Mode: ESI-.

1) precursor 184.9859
Very strong [> 50 %]:
78.959 [O3P-]; 96.970 [H2O4P-]
Medium [5–20 %]:
66.982; 76.030
Ion C3H6O7P-, likely [M-H]- of C3H7O7P; structure open. tR 14.2 min. Collision energy 77.
Candidates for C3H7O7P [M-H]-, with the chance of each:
3-phosphoglyceric acid, O=C(O)C(O)COP(=O)(O)O (11%)
2-phosphoglyceric acid, O=C(O)C(CO)OP(=O)(O)O (11%)
not listed (78%)

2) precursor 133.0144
Very strong [> 50 %]:
71.014 [C3H3O2-]; 115.004 [C4H3O4-]
Strong [20–50 %]:
133.015 [C4H5O5- precursor]
Medium [5–20 %]:
43.019 [C2H3O-]; 72.993 [C2HO3-]; 89.025 [C3H5O3-]
Weak [≤ 5 %]:
41.003 [C2HO-]
Malic acid, C4H6O5, [M-H]-, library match (level 2). SMILES C(C(=O)O)C(O)C(=O)O Stereochemistry is not determined. Compound class: Hydroxy acids and derivatives. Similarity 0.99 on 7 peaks. tR 14.2 min. Collision energy 77.

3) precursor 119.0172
Very strong [> 50 %]:
76.970 [CHO2S-]; 119.017 [C4H7O2S- precursor]
Strong [20–50 %]:
60.975 [CHOS-]
Medium [5–20 %]:
59.968; 94.981; 101.007 [C4H5OS-]
Best ion formula, uncertain: C4H7O2S-. Class: Sulfonyls. tR 14.2 min. Collision energy 77.

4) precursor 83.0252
Very strong [> 50 %]:
83.025 [C3H3N2O- precursor]
Strong [20–50 %]:
41.015
Medium [5–20 %]:
41.999 [CNO-]; 68.002 [C2N2O-•]
Weak [≤ 5 %]:
40.007; 40.971
Ion C3H3N2O-, likely [M-H]- of C3H4N2O; structure open. tR 14.3 min. Collision energy 77.
Candidates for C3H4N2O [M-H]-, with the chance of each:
N-cyanoacetamide, CC(=O)NC#N (43%)
not listed (57%)

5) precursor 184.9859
Very strong [> 50 %]:
78.959 [O3P-]; 96.970 [H2O4P-]
Medium [5–20 %]:
83.994; 100.119; 129.153
Ion C3H6O7P-, likely [M-H]- of C3H7O7P; structure open. tR 14.3 min. Collision energy 77.
Candidates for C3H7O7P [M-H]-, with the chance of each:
3-phosphoglyceric acid, O=C(O)C(O)COP(=O)(O)O (14%)
2-phosphoglyceric acid, O=C(O)C(CO)OP(=O)(O)O (9%)
not listed (77%)

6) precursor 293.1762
Very strong [> 50 %]:
221.155 [C14H21O2-]; 236.106 [C13H16O4-•]
Strong [20–50 %]:
220.147 [C14H20O2-•]
Medium [5–20 %]:
86.053; 209.150
The ion is best explained as C17H25O4-. tR 14.3 min. Collision energy 77.

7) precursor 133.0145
Very strong [> 50 %]:
71.014 [C3H3O2-]; 115.004 [C4H3O4-]; 133.015 [C4H5O5- precursor]
Medium [5–20 %]:
43.019 [C2H3O-]; 72.993 [C2HO3-]; 89.024 [C3H5O3-]
Weak [≤ 5 %]:
41.003 [C2HO-]; 87.009 [C3H3O3-]
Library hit: Malic acid; C4H6O5; [M-H]-; O=C(O)CC(O)C(=O)O. Stereochemistry is not determined. Belongs to Hydroxy acids and derivatives. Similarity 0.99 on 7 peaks. tR 14.3 min. Collision energy 77.

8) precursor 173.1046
Very strong [> 50 %]:
131.083 [C5H11N2O2-]
Strong [20–50 %]:
154.948
Medium [5–20 %]:
76.970; 173.105 [C6H13N4O2- precursor]
Weak [≤ 5 %]:
41.015; 114.056; 156.078 [C6H10N3O2-]
The ion is C6H13N4O2-. Class: Carboxylic acids and derivatives. tR 14.3 min. Collision energy 77.

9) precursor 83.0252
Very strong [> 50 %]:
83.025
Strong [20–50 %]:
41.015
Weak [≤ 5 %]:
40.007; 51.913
The ion is C3H3N2O-. tR 14.3 min. Collision energy 77.
Candidates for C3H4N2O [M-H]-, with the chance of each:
1,3-Dihydroimidazol-2-one, O=c1[nH]cc[nH]1 (28%)
Cyanoacetamide, N#CCC(N)=O (5%)
4H-1,3-oxazol-5-imine, N=C1CN=CO1 (4%)
not listed (63%)

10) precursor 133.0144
Very strong [> 50 %]:
71.014 [C3H3O2-]; 115.004 [C4H3O4-]
Strong [20–50 %]:
133.014 [C4H5O5- precursor]
Medium [5–20 %]:
43.019 [C2H3O-]; 72.993 [C2HO3-]; 89.025 [C3H5O3-]
Weak [≤ 5 %]:
41.003 [C2HO-]; 59.014 [C2H3O2- acetate or sugar cross-ring ion]
[M-H]-, C4H6O5, O=C(O)CC(O)C(=O)O, Malic acid [level 2] A positional isomer or stereoisomer could give the same spectrum. Class: Hydroxy acids and derivatives. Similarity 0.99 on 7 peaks. tR 14.3 min. Collision energy 77.

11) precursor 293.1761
Very strong [> 50 %]:
220.147 [C14H20O2-•]; 221.156 [C14H21O2-]; 236.106 [C13H16O4-•]
Medium [5–20 %]:
96.960; 192.117; 236.034
Formula only (level 4): ion C17H25O4-; adduct uncertain. tR 14.3 min. Collision energy 77.

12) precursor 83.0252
Very strong [> 50 %]:
83.025 [C3H3N2O- precursor]
Strong [20–50 %]:
41.015
Medium [5–20 %]:
41.999 [CNO-]; 68.002 [C2N2O-•]
Weak [≤ 5 %]:
40.007
Ion C3H3N2O-, likely [M-H]- of C3H4N2O; structure open. tR 14.4 min. Collision energy 77.
Candidates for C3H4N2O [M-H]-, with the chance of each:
N-cyanoacetamide, CC(=O)NC#N (43%)
not listed (57%)

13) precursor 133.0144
Very strong [> 50 %]:
71.014 [C3H3O2-]; 115.004 [C4H3O4-]
Strong [20–50 %]:
133.014 [C4H5O5- precursor]
Medium [5–20 %]:
43.019 [C2H3O-]; 72.993 [C2HO3-]; 89.025 [C3H5O3-]
Weak [≤ 5 %]:
41.003 [C2HO-]; 59.014 [C2H3O2- acetate or sugar cross-ring ion]
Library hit: Malic acid; C4H6O5; [M-H]-; O=C(O)CC(O)C(=O)O. Isomers are not excluded. Class: Organic acids and derivatives / Hydroxy acids and derivatives. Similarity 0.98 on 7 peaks. tR 14.4 min. Collision energy 77.

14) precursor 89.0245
Very strong [> 50 %]:
89.025 [C3H5O3- precursor]
Strong [20–50 %]:
43.019 [C2H3O-]
Medium [5–20 %]:
64.979; 75.085; 79.999
The ion is C3H5O3-. tR 14.4 min. Collision energy 77.

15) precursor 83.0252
Very strong [> 50 %]:
83.025 [C3H3N2O- precursor]
Strong [20–50 %]:
41.015
Medium [5–20 %]:
68.002 [C2N2O-•]
Weak [≤ 5 %]:
40.019 [C2H2N-]
Ion C3H3N2O-, likely [M-H]- of C3H4N2O; structure open. tR 14.4 min. Collision energy 77.
Candidates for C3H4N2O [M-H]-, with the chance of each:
N-cyanoacetamide, CC(=O)NC#N (43%)
not listed (57%)

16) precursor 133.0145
Very strong [> 50 %]:
71.014 [C3H3O2-]; 115.004 [C4H3O4-]
Strong [20–50 %]:
133.014 [C4H5O5- precursor]
Medium [5–20 %]:
41.003 [C2HO-]; 43.019 [C2H3O-]; 72.993 [C2HO3-]; 89.025 [C3H5O3-]
C4H6O5, seen as [M-H]-. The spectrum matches Malic acid, O=C(O)CC(O)C(=O)O (MSI level 2). Belongs to Hydroxy acids and derivatives. tR 14.5 min. Collision energy 77.

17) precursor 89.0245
Very strong [> 50 %]:
89.025 [C3H5O3- precursor]
Strong [20–50 %]:
43.019 [C2H3O-]
Medium [5–20 %]:
41.003 [C2HO-]; 45.936
The ion is C3H5O3-. tR 14.5 min. Collision energy 77.

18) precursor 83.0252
Very strong [> 50 %]:
83.025 [C3H3N2O- precursor]
Strong [20–50 %]:
41.015
Medium [5–20 %]:
41.999 [CNO-]; 68.002 [C2N2O-•]
Weak [≤ 5 %]:
40.007; 62.903
Ion C3H3N2O-, likely [M-H]- of C3H4N2O; structure open. tR 14.5 min. Collision energy 77.
Candidates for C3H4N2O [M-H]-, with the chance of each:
N-cyanoacetamide, CC(=O)NC#N (43%)
not listed (57%)

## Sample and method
Instrument: Thermo Orbitrap Exploris 240
This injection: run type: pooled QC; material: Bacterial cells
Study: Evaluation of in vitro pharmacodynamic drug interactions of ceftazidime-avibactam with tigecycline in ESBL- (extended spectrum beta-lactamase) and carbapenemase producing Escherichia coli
